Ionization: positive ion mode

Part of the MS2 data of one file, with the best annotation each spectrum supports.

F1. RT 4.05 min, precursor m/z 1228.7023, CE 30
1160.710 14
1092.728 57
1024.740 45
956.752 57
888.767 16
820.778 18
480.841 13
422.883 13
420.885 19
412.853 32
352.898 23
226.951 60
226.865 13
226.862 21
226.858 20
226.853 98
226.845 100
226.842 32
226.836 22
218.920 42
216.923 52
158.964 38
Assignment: Unassigned.

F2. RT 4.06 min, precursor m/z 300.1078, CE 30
300.108 95 precursor
241.034 6 C10H9O7+ loss of C3H9N
144.102 6 C7H14NO2+ loss of C6H4O5
85.029 100 C4H5O2+
60.081 7 C3H10N+
Assignment: The ion is C13H18NO7+. Estimated probability 1.00.

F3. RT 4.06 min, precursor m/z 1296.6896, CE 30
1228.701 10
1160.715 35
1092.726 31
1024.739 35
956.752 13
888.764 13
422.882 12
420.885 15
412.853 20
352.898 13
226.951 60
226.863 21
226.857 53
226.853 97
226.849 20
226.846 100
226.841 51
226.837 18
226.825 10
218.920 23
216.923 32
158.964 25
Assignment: No confident match or formula.

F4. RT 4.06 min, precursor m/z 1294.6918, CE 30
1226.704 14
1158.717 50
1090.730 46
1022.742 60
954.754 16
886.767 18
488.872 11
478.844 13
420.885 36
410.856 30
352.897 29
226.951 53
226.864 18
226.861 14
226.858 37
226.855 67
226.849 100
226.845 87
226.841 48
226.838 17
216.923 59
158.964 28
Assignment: Not annotated.

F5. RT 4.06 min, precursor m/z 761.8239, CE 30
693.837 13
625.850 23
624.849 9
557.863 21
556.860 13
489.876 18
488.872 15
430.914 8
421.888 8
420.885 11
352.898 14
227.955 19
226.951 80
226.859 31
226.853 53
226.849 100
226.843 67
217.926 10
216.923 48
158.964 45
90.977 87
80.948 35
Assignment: Unassigned.

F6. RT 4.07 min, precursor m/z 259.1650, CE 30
259.165 100 precursor
242.085 1
241.155 4 C12H21N2O3+ loss of H2O
226.849 2
217.155 7 C10H21N2O3+ loss of C2H2O
213.066 3
185.071 3
172.133 3 C9H18NO2+ loss of C3H5NO2
156.138 2 C9H18NO+ loss of C3H5NO3
130.086 6 C6H12NO2+ loss of C6H11NO2
130.050 1 C5H8NO3+ loss of C7H15NO
127.069 2
126.091 3 C7H12NO+ loss of C5H11NO3
126.066 3
100.076 1 C5H10NO+ loss of C7H13NO3
88.076 4 C4H10NO+ loss of C8H13NO3
86.096 3 C5H12N+ loss of C7H11NO4
85.065 1 C5H9O+ loss of C7H14N2O3
85.048 2
84.081 21 C5H10N+ loss of C7H13NO4
84.045 3 C4H6NO+ loss of C8H17NO3
70.065 2 C4H8N+ loss of C8H15NO4
Assignment: Ion C12H23N2O4+, likely [M+H]+ of C12H22N2O4; structure open. Likely class: Carboxylic acids and derivatives. Estimated probability 0.87.

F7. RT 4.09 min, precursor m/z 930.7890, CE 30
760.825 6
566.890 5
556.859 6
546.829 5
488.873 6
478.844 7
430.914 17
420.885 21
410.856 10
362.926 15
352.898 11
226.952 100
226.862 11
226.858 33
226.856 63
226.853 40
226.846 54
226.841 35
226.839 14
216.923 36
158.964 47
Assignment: Unknown.

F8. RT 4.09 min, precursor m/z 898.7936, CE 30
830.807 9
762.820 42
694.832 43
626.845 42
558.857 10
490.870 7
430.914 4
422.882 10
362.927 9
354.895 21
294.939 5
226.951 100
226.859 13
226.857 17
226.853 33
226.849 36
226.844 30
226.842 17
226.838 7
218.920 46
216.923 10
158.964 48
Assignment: No confident match or formula.

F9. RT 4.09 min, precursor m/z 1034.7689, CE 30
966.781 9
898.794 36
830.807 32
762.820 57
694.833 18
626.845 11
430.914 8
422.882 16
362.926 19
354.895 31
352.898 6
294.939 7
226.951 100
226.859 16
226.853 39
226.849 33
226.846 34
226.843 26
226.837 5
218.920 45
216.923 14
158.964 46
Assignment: No annotation.

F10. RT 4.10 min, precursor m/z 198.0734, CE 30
198.074 100 precursor
136.073 35 C6H11NNaO+ loss of CH2O3
136.052 11
114.091 7 C6H12NO+ loss of CHNaO3
98.097 2
Assignment: Ion C7H13NNaO4+, likely [M+Na]+ of C7H13NO4; structure open. Likely class: Carboxylic acids and derivatives. Estimated probability 0.93.

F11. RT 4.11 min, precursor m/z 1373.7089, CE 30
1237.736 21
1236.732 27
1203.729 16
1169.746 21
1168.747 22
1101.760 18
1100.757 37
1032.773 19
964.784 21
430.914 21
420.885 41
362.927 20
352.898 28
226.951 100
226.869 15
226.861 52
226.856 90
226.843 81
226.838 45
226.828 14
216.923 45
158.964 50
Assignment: Not annotated.

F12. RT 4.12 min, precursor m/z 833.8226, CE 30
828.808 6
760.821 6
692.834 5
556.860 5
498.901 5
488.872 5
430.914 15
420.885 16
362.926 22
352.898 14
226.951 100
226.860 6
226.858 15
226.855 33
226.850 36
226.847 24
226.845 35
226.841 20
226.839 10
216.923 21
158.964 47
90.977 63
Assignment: No annotation.
